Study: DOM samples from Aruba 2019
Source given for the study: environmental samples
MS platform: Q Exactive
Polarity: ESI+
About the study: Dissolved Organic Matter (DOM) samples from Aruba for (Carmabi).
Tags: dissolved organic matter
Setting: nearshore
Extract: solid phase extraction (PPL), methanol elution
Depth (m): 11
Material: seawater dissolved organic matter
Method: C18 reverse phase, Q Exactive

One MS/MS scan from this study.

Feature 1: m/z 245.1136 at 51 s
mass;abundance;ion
84.045;0.424;C4H6NO+
112.051;0.116;
113.035;0.837;C4H5N2O2+
116.071;0.693;C5H10NO2+
116.107;0.133;C6H14NO+
134.045;0.312;C4H8NO4+
186.100;0.146;
227.102;0.422;C10H15N2O4+
228.086;0.117;C10H14NO5+
245.114;1.000;C10H17N2O5+ precursor
Result: C10H17N2O5+; most likely C10H16N2O5 as [M+H]+. No structure assigned.
